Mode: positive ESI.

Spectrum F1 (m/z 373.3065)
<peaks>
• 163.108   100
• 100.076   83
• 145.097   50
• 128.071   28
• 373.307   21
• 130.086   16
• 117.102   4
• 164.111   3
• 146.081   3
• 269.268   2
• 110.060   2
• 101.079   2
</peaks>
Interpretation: Ion C20H41N2O4+, likely [M+H]+ of C20H40N2O4; structure open. tR 6.5 min.
Assigned peaks: 373.307: C20H41N2O4+ precursor; 163.108: C6H15N2O3+; 145.097: C6H13N2O2+; 130.086: C6H12NO2+; 128.071: C6H10NO2+; 117.102: C5H13N2O+; 100.076: C5H10NO+

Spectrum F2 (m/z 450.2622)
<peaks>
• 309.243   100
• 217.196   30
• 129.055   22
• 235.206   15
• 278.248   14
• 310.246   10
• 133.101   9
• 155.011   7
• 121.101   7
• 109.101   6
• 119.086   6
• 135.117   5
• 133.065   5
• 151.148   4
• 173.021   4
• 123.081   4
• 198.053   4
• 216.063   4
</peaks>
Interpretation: [M+H]+ of LPE 16:2, C21H40NO7P (rule-based lipid annotation). Double-bond position and branching are not determined. tR 6.5 min.
Assigned peaks: 309.243: C19H33O3+; 278.248: C18H32NO+; 235.206: C16H27O+; 217.196: C16H25+; 173.021: C3H10O6P+; 155.011: C3H8O5P+; 151.148: C11H19+; 135.117: C10H15+; 133.101: C10H13+; 133.065: C9H9O+; 129.055: C6H9O3+; 121.101: C9H13+; 119.086: C9H11+; 109.101: C8H13+

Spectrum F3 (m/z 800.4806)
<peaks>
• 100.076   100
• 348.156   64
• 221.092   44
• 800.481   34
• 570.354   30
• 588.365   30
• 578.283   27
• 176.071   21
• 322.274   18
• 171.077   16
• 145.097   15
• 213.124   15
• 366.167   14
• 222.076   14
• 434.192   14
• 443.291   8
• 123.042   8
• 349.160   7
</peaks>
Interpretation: Ion C42H66N5O10+, likely [M+H]+ of C42H65N5O10; structure open. tR 8.2 min.
Assigned peaks: 800.481: C42H66N5O10+ precursor; 578.283: C27H40N5O9+; 570.354: C32H48N3O6+; 443.291: C26H39N2O4+; 366.167: C17H24N3O6+; 348.156: C17H22N3O5+; 322.274: C20H36NO2+; 221.092: C11H13N2O3+; 213.124: C10H17N2O3+; 176.071: C10H10NO2+; 171.077: C7H11N2O3+; 145.097: C6H13N2O2+; 100.076: C5H10NO+

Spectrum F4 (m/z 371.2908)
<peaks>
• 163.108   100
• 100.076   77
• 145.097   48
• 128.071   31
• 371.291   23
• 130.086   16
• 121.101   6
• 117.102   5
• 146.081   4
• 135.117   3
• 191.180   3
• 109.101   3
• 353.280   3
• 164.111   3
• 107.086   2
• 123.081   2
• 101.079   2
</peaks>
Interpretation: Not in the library, but it fragments like FA 14:1 amide of lysine offset by +15.9949 = +O. (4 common, 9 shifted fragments) So [M+H]+ of C20H38N2O4. The scaffold is a hypothesis. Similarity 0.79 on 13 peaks. tR 6.1 min.
Assigned peaks: 371.291: C20H39N2O4+ precursor; 353.280: C20H37N2O3+ (loss of H2O); 163.108: C6H15N2O3+; 146.081: C6H12NO3+; 145.097: C6H13N2O2+; 135.117: C10H15+; 130.086: C6H12NO2+; 128.071: C6H10NO2+; 123.081: C8H11O+; 121.101: C9H13+; 117.102: C5H13N2O+; 109.101: C8H13+; 107.086: C8H11+; 100.076: C5H10NO+

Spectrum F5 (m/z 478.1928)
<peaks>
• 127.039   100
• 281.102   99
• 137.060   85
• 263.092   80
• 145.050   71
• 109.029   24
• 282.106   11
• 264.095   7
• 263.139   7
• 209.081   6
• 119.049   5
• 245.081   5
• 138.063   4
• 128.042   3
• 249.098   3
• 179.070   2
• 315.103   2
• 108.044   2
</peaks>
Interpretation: C20H28O12, [M+NH4]+: 6-O-(Phenylacetyl)-alpha-D-glucopyranosyl alpha-D-glucopyranoside or an isomer (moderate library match). O=C(Cc1ccccc1)OCC1OC(OC2OC(CO)C(O)C(O)C2O)C(O)C(O)C1O. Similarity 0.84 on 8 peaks. tR 2.3 min.
Assigned peaks: 281.102: C14H17O6+; 245.081: C14H13O4+; 209.081: C11H13O4+; 145.050: C6H9O4+; 137.060: C8H9O2+; 127.039: C6H7O3+; 109.029: C6H5O2+

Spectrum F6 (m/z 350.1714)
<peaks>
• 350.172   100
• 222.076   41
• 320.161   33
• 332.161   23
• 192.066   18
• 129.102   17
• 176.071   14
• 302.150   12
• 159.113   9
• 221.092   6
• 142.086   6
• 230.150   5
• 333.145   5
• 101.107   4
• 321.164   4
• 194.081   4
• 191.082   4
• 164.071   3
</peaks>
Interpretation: Ion C17H24N3O5+, likely [M+H]+ of C17H23N3O5; structure open. tR 3.2 min.
Assigned peaks: 350.172: C17H24N3O5+ precursor; 333.145: C17H21N2O5+ (loss of NH3); 332.161: C17H22N3O4+ (loss of H2O); 320.161: C16H22N3O4+ (loss of CH2O); 302.150: C16H20N3O3+ (loss of CH4O2); 230.150: C10H20N3O3+; 222.076: C11H12NO4+; 221.092: C11H13N2O3+; 194.081: C10H12NO3+; 192.066: C10H10NO3+; 191.082: C10H11N2O2+; 176.071: C10H10NO2+; 164.071: C9H10NO2+; 159.113: C7H15N2O2+; 142.086: C7H12NO2+; 129.102: C6H13N2O+; 101.107: C5H13N2+

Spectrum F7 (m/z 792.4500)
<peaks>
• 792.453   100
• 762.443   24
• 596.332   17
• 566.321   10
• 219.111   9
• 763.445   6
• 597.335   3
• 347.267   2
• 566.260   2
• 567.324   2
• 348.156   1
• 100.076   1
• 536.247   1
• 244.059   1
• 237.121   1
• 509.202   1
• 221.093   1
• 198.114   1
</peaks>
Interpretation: Ion C41H63N5NaO9+, likely [M+Na]+ of C41H63N5O9; structure open. tR 8.0 min.
Assigned peaks: 792.453: C41H63N5NaO9+ precursor; 762.443: C40H61N5NaO8+ (loss of CH2O); 347.267: C19H36N2NaO2+; 219.111: C10H16N2NaO2+; 100.076: C5H10NO+
Chance of each structure for C41H63N5O9 [M+Na]+: CCCCCCCCCCCC=CC(=O)N(O)CCCCC(NC(=O)C1(C)COC(c2ccccc2O)=N1)C(=O)OC(C)CC(=O)NC1CCCCNC1=O (in silico), p=0.11; not listed, p=0.89

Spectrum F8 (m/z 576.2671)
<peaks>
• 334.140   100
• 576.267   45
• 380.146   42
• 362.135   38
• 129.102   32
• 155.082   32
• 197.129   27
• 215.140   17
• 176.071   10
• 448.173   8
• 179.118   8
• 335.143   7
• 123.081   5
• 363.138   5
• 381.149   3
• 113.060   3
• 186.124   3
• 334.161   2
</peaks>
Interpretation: Ion C27H38N5O9+, likely [M+H]+ of C27H37N5O9; structure open. tR 5.9 min.
Assigned peaks: 576.267: C27H38N5O9+ precursor; 380.146: C17H22N3O7+; 362.135: C17H20N3O6+; 334.140: C16H20N3O5+; 215.140: C10H19N2O3+; 197.129: C10H17N2O2+; 179.118: C10H15N2O+; 176.071: C10H10NO2+; 155.082: C7H11N2O2+; 129.102: C6H13N2O+; 123.081: C8H11O+

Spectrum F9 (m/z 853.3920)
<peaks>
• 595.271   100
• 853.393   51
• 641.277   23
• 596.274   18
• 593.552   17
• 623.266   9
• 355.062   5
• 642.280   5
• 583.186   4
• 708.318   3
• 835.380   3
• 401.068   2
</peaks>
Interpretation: Unknown. tR 8.2 min.

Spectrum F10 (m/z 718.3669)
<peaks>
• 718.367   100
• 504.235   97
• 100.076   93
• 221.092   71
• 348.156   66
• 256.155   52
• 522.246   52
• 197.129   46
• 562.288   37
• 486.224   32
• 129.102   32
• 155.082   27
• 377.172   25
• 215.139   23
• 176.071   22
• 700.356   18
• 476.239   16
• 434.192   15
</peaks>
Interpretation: Ion C35H52N5O11+, likely [M+H]+ of C35H51N5O11; structure open. tR 5.4 min.
Assigned peaks: 718.367: C35H52N5O11+ precursor; 700.356: C35H50N5O10+ (loss of H2O); 562.288: C27H40N5O8+; 522.246: C25H36N3O9+; 504.235: C25H34N3O8+; 486.224: C25H32N3O7+; 476.239: C24H34N3O7+; 434.192: C21H28N3O7+; 377.172: C19H25N2O6+; 348.156: C17H22N3O5+; 221.092: C11H13N2O3+; 215.139: C10H19N2O3+; 197.129: C10H17N2O2+; 176.071: C10H10NO2+; 155.082: C7H11N2O2+; 129.102: C6H13N2O+; 100.076: C5H10NO+

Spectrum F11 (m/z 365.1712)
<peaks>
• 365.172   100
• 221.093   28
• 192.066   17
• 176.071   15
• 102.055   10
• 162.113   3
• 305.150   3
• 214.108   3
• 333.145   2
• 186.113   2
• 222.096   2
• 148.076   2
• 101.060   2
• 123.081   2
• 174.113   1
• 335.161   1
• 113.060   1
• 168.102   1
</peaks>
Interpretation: Ion C18H25N2O6+, likely [M+H]+ of C18H24N2O6; structure open. tR 5.0 min.
Assigned peaks: 365.172: C18H25N2O6+ precursor; 335.161: C17H23N2O5+ (loss of CH2O); 333.145: C17H21N2O5+ (loss of CH4O); 305.150: C16H21N2O4+ (loss of C2H4O2); 221.093: C11H13N2O3+; 214.108: C10H16NO4+; 192.066: C10H10NO3+; 186.113: C9H16NO3+; 176.071: C10H10NO2+; 174.113: C8H16NO3+; 168.102: C9H14NO2+; 162.113: C7H16NO3+; 148.076: C9H10NO+; 123.081: C8H11O+; 113.060: C6H9O2+; 102.055: C4H8NO2+; 101.060: C5H9O2+

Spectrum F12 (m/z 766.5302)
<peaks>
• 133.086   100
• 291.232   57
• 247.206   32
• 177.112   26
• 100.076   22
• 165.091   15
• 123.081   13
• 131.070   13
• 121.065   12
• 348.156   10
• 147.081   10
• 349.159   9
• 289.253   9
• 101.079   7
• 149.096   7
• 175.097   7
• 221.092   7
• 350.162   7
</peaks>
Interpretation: Ion formula C39H76NO13+; adduct and structure open. Likely class: Phenol ethers. tR 7.6 min.
Assigned peaks: 350.162: C18H24NO6+; 349.159: C26H21O+; 348.156: C19H24O6+•; 291.232: C19H31O2+; 289.253: C20H33O+; 247.206: C17H27O+; 177.112: C8H17O4+; 175.097: C8H15O4+; 165.091: C10H13O2+; 149.096: C10H13O+; 147.081: C10H11O+; 133.086: C6H13O3+; 131.070: C6H11O3+; 123.081: C8H11O+; 121.065: C8H9O+

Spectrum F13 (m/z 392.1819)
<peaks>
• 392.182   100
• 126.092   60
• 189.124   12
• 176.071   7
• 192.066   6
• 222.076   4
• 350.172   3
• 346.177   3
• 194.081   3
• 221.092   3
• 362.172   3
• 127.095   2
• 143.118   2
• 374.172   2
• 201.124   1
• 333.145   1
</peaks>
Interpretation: Ion C19H26N3O6+, likely [M+H]+ of C19H25N3O6; structure open. tR 4.3 min.
Assigned peaks: 392.182: C19H26N3O6+ precursor; 362.172: C18H24N3O5+ (loss of CH2O); 350.172: C17H24N3O5+ (loss of C2H2O); 346.177: C18H24N3O4+ (loss of CH2O2); 222.076: C11H12NO4+; 221.092: C11H13N2O3+; 194.081: C10H12NO3+; 192.066: C10H10NO3+; 189.124: C8H17N2O3+; 176.071: C10H10NO2+; 126.092: C7H12NO+

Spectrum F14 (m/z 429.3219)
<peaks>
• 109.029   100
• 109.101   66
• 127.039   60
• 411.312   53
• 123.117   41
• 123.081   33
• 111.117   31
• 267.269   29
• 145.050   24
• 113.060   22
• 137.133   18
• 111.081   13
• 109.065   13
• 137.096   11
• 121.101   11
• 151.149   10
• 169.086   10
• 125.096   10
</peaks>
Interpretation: Ion formula C24H45O6+; adduct and structure open. tR 7.4 min.
Assigned peaks: 411.312: C24H43O5+ (loss of H2O); 267.269: C18H35O+; 169.086: C9H13O3+; 151.149: C11H19+; 145.050: C6H9O4+; 137.133: C10H17+; 137.096: C9H13O+; 127.039: C6H7O3+; 125.096: C8H13O+; 123.117: C9H15+; 123.081: C8H11O+; 121.101: C9H13+; 113.060: C6H9O2+; 111.117: C8H15+; 111.081: C7H11O+; 109.101: C8H13+; 109.065: C7H9O+; 109.029: C6H5O2+

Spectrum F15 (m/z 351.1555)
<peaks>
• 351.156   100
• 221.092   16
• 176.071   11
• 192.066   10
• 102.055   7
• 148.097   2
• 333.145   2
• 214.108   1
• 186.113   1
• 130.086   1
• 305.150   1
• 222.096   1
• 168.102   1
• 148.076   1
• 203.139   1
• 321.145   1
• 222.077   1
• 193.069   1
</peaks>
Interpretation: Ion formula C17H23N2O6+; adduct and structure open. Likely class: Carboxylic acids and derivatives. tR 4.3 min.
Assigned peaks: 351.156: C17H23N2O6+ precursor; 333.145: C17H21N2O5+ (loss of H2O); 321.145: C16H21N2O5+ (loss of CH2O); 305.150: C16H21N2O4+ (loss of CH2O2); 222.077: C11H12NO4+; 221.092: C11H13N2O3+; 214.108: C10H16NO4+; 203.139: C9H19N2O3+; 192.066: C10H10NO3+; 186.113: C9H16NO3+; 176.071: C10H10NO2+; 168.102: C9H14NO2+; 148.097: C6H14NO3+; 148.076: C9H10NO+; 130.086: C6H12NO2+; 102.055: C4H8NO2+

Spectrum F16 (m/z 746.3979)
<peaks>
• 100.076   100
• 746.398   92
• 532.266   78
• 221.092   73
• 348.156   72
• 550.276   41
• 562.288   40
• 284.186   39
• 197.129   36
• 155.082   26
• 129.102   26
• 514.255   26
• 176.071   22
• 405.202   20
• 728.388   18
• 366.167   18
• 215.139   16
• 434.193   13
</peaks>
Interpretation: Ion C37H56N5O11+, likely [M+H]+ of C37H55N5O11; structure open. tR 5.9 min.
Assigned peaks: 746.398: C37H56N5O11+ precursor; 728.388: C37H54N5O10+ (loss of H2O); 562.288: C27H40N5O8+; 550.276: C27H40N3O9+; 532.266: C27H38N3O8+; 514.255: C27H36N3O7+; 434.193: C21H28N3O7+; 405.202: C21H29N2O6+; 366.167: C17H24N3O6+; 348.156: C17H22N3O5+; 221.092: C11H13N2O3+; 215.139: C10H19N2O3+; 197.129: C10H17N2O2+; 176.071: C10H10NO2+; 155.082: C7H11N2O2+; 129.102: C6H13N2O+; 100.076: C5H10NO+

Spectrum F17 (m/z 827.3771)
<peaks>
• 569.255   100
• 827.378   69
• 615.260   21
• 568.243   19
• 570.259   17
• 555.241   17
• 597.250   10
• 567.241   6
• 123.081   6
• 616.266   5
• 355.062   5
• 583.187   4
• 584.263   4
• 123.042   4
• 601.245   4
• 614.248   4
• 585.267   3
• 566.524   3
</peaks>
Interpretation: Unassigned. tR 8.0 min.

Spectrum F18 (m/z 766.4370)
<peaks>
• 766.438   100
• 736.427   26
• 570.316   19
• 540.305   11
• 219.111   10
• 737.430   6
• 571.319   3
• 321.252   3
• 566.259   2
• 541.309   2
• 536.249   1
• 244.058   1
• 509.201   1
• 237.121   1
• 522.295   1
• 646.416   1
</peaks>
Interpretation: Ion C39H61N5NaO9+, likely [M+Na]+ of C39H61N5O9; structure open. tR 7.9 min.
Assigned peaks: 766.438: C39H61N5NaO9+ precursor; 736.427: C38H59N5NaO8+ (loss of CH2O); 566.259: C27H37N5NaO7+; 536.249: C26H35N5NaO6+; 321.252: C17H34N2NaO2+; 219.111: C10H16N2NaO2+
Chance of each structure for C39H61N5O9 [M+Na]+: CCCCCCCCCCCC(=O)N(O)CCCCC(NC(=O)C1(C)COC(c2ccccc2O)=N1)C(=O)OC(C)CC(=O)NC1CCCCNC1=O (in silico), p=0.15; not listed, p=0.85

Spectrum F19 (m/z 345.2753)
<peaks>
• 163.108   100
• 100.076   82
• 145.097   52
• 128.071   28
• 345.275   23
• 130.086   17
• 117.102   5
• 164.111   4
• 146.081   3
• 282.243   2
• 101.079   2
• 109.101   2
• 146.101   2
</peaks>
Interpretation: Level 3: related to the [M+H]+ ion of Lys-C12:0, CCCCCCCCCCCC(=O)NC(CCCCN)C(=O)O, with +O (+15.9949 Da). 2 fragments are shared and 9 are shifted. So [M+H]+ of C18H36N2O4. Most simply an extra oxygen (hydroxylated or oxidized form), position undetermined. Treat the relationship as a lead only. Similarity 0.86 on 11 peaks. tR 5.7 min.
Assigned peaks: 345.275: C18H37N2O4+ precursor; 282.243: C17H32NO2+ (loss of CH5NO2); 163.108: C6H15N2O3+; 146.081: C6H12NO3+; 145.097: C6H13N2O2+; 130.086: C6H12NO2+; 128.071: C6H10NO2+; 117.102: C5H13N2O+; 109.101: C8H13+; 100.076: C5H10NO+

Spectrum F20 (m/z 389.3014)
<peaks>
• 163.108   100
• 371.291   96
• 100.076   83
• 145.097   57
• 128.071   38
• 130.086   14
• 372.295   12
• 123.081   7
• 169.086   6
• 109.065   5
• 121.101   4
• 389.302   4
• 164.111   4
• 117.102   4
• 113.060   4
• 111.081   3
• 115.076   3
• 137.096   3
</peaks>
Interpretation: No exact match. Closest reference: 3-hydroxytetradecanoyl lysine, CCCCCCCCCCCC(O)CC(=O)NC(CCCCN)C(=O)O ([M+H]+ 373.3061), shifted by +15.9949 (+O). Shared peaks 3, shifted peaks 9. Likely C20H40N2O5, observed as [M+H]+. The link is tentative. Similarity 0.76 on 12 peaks. tR 5.0 min.
Assigned peaks: 389.302: C20H41N2O5+ precursor; 371.291: C20H39N2O4+ (loss of H2O); 163.108: C6H15N2O3+; 145.097: C6H13N2O2+; 137.096: C9H13O+; 130.086: C6H12NO2+; 128.071: C6H10NO2+; 123.081: C8H11O+; 121.101: C9H13+; 117.102: C5H13N2O+; 113.060: C6H9O2+; 111.081: C7H11O+; 109.065: C7H9O+; 100.076: C5H10NO+

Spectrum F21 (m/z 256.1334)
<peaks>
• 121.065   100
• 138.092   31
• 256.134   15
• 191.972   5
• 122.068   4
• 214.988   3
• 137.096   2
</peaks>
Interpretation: Ion C16H18NO2+, likely [M+H]+ of C16H17NO2; structure open. tR 4.0 min.
Assigned peaks: 256.134: C16H18NO2+ precursor; 138.092: C8H12NO+; 121.065: C8H9O+
Chance of each structure for C16H17NO2 [M+H]+: N-[2-(4-hydroxyphenyl)ethyl]-2-phenylacetamide, O=C(Cc1ccccc1)NCCc1ccc(O)cc1, p=0.40; not listed, p=0.60

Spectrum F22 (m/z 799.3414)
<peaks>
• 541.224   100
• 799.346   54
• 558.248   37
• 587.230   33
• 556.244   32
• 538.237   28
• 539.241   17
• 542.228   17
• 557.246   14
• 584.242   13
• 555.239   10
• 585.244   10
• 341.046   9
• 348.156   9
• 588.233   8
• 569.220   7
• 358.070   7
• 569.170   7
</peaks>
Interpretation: No confident match or formula. tR 7.9 min.

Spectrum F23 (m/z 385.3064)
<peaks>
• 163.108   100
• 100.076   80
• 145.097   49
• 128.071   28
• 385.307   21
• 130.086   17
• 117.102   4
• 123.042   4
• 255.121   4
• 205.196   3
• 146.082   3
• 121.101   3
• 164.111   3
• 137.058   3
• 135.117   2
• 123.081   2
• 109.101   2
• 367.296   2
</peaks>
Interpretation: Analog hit: FA 15:1 amide of lysine | [M+H]+ | delta +15.9949 | +O. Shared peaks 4, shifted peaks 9. Likely C21H40N2O4, observed as [M+H]+. The link is tentative. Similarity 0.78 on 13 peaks. tR 6.5 min.
Assigned peaks: 385.307: C21H41N2O4+ precursor; 205.196: C15H25+; 163.108: C6H15N2O3+; 146.082: C6H12NO3+; 145.097: C6H13N2O2+; 135.117: C10H15+; 130.086: C6H12NO2+; 128.071: C6H10NO2+; 123.081: C8H11O+; 121.101: C9H13+; 117.102: C5H13N2O+; 109.101: C8H13+; 100.076: C5H10NO+

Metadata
Sample origin: Streptomyces sp.
Instrument: Q Exactive
Preparation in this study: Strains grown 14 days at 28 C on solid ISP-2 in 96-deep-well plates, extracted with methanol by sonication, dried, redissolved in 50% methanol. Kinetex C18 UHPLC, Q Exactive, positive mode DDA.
Material: culture extract
Method: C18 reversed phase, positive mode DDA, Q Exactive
Time: 14 days
Extract: methanol
Medium: ISP-2 agar
Study: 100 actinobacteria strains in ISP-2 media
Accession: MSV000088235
